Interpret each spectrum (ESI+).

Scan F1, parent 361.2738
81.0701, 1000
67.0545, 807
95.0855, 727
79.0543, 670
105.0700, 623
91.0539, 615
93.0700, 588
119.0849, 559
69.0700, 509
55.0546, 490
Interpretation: Ion formula C23H37O3+; adduct and structure open.
Peak assignments: m/z 55.0546 C4H7+; m/z 67.0545 C5H7+; m/z 69.0700 C5H9+; m/z 79.0543 C6H7+; m/z 81.0701 C6H9+; m/z 91.0539 C7H7+; m/z 93.0700 C7H9+; m/z 95.0855 C7H11+; m/z 105.0700 C8H9+; m/z 119.0849 C9H11+

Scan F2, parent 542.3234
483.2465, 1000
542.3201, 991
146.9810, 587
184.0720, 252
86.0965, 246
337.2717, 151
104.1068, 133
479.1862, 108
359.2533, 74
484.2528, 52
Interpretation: C26H50NNaO7P+; most likely C26H50NO7P as [M+Na]+. No structure assigned.
Peak assignments: m/z 86.0965 C5H12N+; m/z 104.1068 C5H14NO+; m/z 146.9810 C2H5NaO4P+; m/z 359.2533 C21H36NaO3+; m/z 483.2465 C23H41NaO7P+ loss of C3H9N; m/z 542.3201 C26H50NNaO7P+ precursor

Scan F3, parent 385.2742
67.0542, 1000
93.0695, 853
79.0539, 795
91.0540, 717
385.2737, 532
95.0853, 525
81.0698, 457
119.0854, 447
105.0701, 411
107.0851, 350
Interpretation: Ion formula C25H37O3+; adduct and structure open.
Peak assignments: m/z 67.0542 C5H7+; m/z 79.0539 C6H7+; m/z 81.0698 C6H9+; m/z 91.0540 C7H7+; m/z 93.0695 C7H9+; m/z 95.0853 C7H11+; m/z 105.0701 C8H9+; m/z 107.0851 C8H11+; m/z 119.0854 C9H11+; m/z 385.2737 C25H37O3+ precursor

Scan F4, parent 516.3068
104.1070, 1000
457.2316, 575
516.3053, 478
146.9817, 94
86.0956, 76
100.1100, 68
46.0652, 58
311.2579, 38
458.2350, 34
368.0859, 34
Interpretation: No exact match. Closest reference: LPC 18:0 ([M+Na]+ 546.3530), shifted by -30.0470 (-C2H6). So [M+Na]+ of C24H48NO7P. Treat the relationship as a lead only.
Peak assignments: m/z 86.0956 C5H12N+; m/z 104.1070 C5H14NO+; m/z 146.9817 C2H5NaO4P+; m/z 311.2579 C19H35O3+; m/z 457.2316 C21H39NaO7P+ loss of C3H9N; m/z 516.3053 C24H48NNaO7P+ precursor

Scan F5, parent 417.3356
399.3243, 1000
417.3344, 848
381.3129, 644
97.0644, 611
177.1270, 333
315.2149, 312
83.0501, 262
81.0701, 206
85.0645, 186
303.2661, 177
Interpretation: Ion formula C27H45O3+; adduct and structure open.
Peak assignments: m/z 81.0701 C6H9+; m/z 85.0645 C5H9O+; m/z 97.0644 C6H9O+; m/z 177.1270 C12H17O+; m/z 381.3129 C27H41O+ loss of 2 H2O; m/z 399.3243 C27H43O2+ loss of H2O; m/z 417.3344 C27H45O3+ precursor

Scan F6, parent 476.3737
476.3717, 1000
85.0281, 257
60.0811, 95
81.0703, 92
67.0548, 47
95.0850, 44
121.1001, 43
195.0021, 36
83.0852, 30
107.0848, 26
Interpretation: acylcarnitine; CAR 22:4; C29H49NO4; [M+H]+. The chain is known only by its carbons and double bonds.
Peak assignments: m/z 60.0811 C3H10N+; m/z 67.0548 C5H7+; m/z 81.0703 C6H9+; m/z 83.0852 C6H11+; m/z 85.0281 C4H5O2+; m/z 95.0850 C7H11+; m/z 107.0848 C8H11+; m/z 121.1001 C9H13+; m/z 476.3717 C29H50NO4+ precursor

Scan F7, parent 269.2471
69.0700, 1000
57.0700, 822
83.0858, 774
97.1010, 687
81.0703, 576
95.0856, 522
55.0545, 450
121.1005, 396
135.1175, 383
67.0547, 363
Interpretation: Ion formula C17H33O2+; adduct and structure open.
Peak assignments: m/z 55.0545 C4H7+; m/z 57.0700 C4H9+; m/z 67.0547 C5H7+; m/z 69.0700 C5H9+; m/z 81.0703 C6H9+; m/z 83.0858 C6H11+; m/z 95.0856 C7H11+; m/z 97.1010 C7H13+; m/z 121.1005 C9H13+; m/z 135.1175 C10H15+
Structure candidates for C17H34O3 [M+H-H2O]+, most likely first: 0.07 methyl 7-hydroxyhexadecanoate, CCCCCCCCCC(O)CCCCCC(=O)OC; 0.07 methyl 10-hydroxyhexadecanoate, CCCCCCC(O)CCCCCCCCC(=O)OC; 0.06 methyl 8-hydroxyhexadecanoate, CCCCCCCCC(O)CCCCCCC(=O)OC; 0.05 methyl 6-hydroxyhexadecanoate, CCCCCCCCCCC(O)CCCCC(=O)OC; 0.03 methyl 9-hydroxyhexadecanoate, CCCCCCCC(O)CCCCCCCC(=O)OC; 0.72 not listed

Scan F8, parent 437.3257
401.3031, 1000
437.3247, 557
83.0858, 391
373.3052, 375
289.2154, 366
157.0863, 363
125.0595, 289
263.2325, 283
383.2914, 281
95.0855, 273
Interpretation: Ion formula C26H45O5+; adduct and structure open.
Peak assignments: m/z 83.0858 C6H11+; m/z 95.0855 C7H11+; m/z 125.0595 C7H9O2+; m/z 157.0863 C8H13O3+; m/z 289.2154 C19H29O2+; m/z 401.3031 C26H41O3+ loss of 2 H2O; m/z 437.3247 C26H45O5+ precursor

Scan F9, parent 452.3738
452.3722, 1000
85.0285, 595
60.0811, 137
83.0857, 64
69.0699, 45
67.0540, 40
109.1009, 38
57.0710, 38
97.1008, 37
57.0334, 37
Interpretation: Ion formula C27H50NO4+; adduct and structure open. Likely class: Fatty Acyls.
Peak assignments: m/z 57.0334 C3H5O+; m/z 60.0811 C3H10N+; m/z 67.0540 C5H7+; m/z 69.0699 C5H9+; m/z 83.0857 C6H11+; m/z 85.0285 C4H5O2+; m/z 97.1008 C7H13+; m/z 109.1009 C8H13+; m/z 452.3722 C27H50NO4+ precursor

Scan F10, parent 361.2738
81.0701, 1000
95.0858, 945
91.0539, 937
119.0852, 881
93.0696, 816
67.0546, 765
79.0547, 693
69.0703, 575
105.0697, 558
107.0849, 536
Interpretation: Ion formula C23H37O3+; adduct and structure open.
Peak assignments: m/z 67.0546 C5H7+; m/z 69.0703 C5H9+; m/z 79.0547 C6H7+; m/z 81.0701 C6H9+; m/z 91.0539 C7H7+; m/z 93.0696 C7H9+; m/z 95.0858 C7H11+; m/z 105.0697 C8H9+; m/z 107.0849 C8H11+; m/z 119.0852 C9H11+

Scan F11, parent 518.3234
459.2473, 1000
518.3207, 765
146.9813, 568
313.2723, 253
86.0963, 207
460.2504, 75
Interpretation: Ion formula C24H50NNaO7P+; adduct and structure open.
Peak assignments: m/z 86.0963 C5H12N+; m/z 146.9813 C2H5NaO4P+; m/z 313.2723 C19H37O3+; m/z 459.2473 C21H41NaO7P+ loss of C3H9N; m/z 518.3207 C24H50NNaO7P+ precursor

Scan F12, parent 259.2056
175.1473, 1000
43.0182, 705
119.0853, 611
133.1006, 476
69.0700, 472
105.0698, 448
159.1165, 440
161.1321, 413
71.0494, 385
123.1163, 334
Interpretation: Ion formula C18H27O+; adduct and structure open.
Peak assignments: m/z 43.0182 C2H3O+; m/z 69.0700 C5H9+; m/z 71.0494 C4H7O+; m/z 105.0698 C8H9+; m/z 119.0853 C9H11+; m/z 123.1163 C9H15+; m/z 133.1006 C10H13+; m/z 159.1165 C12H15+; m/z 161.1321 C12H17+ loss of C6H10O; m/z 175.1473 C13H19+ loss of C5H8O

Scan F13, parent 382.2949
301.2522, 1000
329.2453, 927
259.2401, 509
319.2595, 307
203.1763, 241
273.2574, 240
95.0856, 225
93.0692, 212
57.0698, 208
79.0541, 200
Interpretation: C22H40NO4+; most likely C22H36O4 as [M+NH4]+. No structure assigned.
Peak assignments: m/z 57.0698 C4H9+; m/z 79.0541 C6H7+; m/z 93.0692 C7H9+; m/z 95.0856 C7H11+; m/z 273.2574 C20H33+; m/z 301.2522 C21H33O+ loss of CH7NO3; m/z 329.2453 C22H33O2+ loss of 2 H2O + NH3

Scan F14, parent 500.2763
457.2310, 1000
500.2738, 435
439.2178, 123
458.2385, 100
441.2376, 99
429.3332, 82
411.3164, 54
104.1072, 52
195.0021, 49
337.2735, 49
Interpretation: Lipid LPE 18:2 (C23H44NO7P, [M+Na]+); chains and positions are not fixed.
Peak assignments: m/z 104.1072 C5H14NO+; m/z 195.0021 C3H9NaO6P+; m/z 337.2735 C21H37O3+; m/z 457.2310 C21H39NaO7P+ loss of C2H5N; m/z 500.2738 C23H44NNaO7P+ precursor

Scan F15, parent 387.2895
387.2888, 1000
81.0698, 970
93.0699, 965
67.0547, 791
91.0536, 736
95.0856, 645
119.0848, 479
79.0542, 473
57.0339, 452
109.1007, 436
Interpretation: Ion formula C25H39O3+; adduct and structure open.
Peak assignments: m/z 57.0339 C3H5O+; m/z 67.0547 C5H7+; m/z 79.0542 C6H7+; m/z 81.0698 C6H9+; m/z 91.0536 C7H7+; m/z 93.0699 C7H9+; m/z 95.0856 C7H11+; m/z 109.1007 C8H13+; m/z 119.0848 C9H11+; m/z 387.2888 C25H39O3+ precursor

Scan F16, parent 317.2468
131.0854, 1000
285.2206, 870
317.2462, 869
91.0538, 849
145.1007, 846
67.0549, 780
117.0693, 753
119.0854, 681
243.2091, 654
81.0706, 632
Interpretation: Ion formula C21H33O2+; adduct and structure open.
Peak assignments: m/z 67.0549 C5H7+; m/z 81.0706 C6H9+; m/z 91.0538 C7H7+; m/z 117.0693 C9H9+; m/z 119.0854 C9H11+; m/z 131.0854 C10H11+; m/z 145.1007 C11H13+; m/z 285.2206 C20H29O+ loss of CH4O; m/z 317.2462 C21H33O2+ precursor

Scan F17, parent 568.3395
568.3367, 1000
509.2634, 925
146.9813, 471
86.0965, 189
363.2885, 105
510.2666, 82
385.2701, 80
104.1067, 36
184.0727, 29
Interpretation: Lipid LPC 20:3 (C28H52NO7P, [M+Na]+); chains and positions are not fixed.
Peak assignments: m/z 86.0965 C5H12N+; m/z 146.9813 C2H5NaO4P+; m/z 363.2885 C23H39O3+; m/z 509.2634 C25H43NaO7P+ loss of C3H9N; m/z 568.3367 C28H52NNaO7P+ precursor

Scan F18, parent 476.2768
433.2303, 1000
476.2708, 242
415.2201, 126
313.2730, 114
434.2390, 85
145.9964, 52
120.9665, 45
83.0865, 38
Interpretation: [M+Na]+ of LPE 16:0, C21H44NO7P; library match, given at the level the spectrum supports. Branching and the place of the chain on the backbone are not determined.
Peak assignments: m/z 313.2730 C19H37O3+; m/z 415.2201 C19H37NaO6P+ loss of C2H7NO; m/z 433.2303 C19H39NaO7P+ loss of C2H5N; m/z 476.2708 C21H44NNaO7P+ precursor

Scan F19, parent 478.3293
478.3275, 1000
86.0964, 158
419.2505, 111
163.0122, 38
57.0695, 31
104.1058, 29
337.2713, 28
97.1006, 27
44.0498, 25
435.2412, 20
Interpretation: Ion formula C24H49NO6P+; adduct and structure open.
Peak assignments: m/z 44.0498 C2H6N+; m/z 57.0695 C4H9+; m/z 86.0964 C5H12N+; m/z 97.1006 C7H13+; m/z 104.1058 C5H14NO+; m/z 478.3275 C24H49NO6P+ precursor

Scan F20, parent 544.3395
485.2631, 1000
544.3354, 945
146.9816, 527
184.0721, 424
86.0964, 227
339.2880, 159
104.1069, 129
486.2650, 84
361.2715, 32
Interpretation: Ion formula C26H52NNaO7P+; adduct and structure open.
Peak assignments: m/z 86.0964 C5H12N+; m/z 104.1069 C5H14NO+; m/z 146.9816 C2H5NaO4P+; m/z 339.2880 C21H39O3+; m/z 485.2631 C23H43NaO7P+ loss of C3H9N; m/z 544.3354 C26H52NNaO7P+ precursor

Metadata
Organism: Homo sapiens
Mass spectrometer: 6545 Q-TOF LC/MS
Title: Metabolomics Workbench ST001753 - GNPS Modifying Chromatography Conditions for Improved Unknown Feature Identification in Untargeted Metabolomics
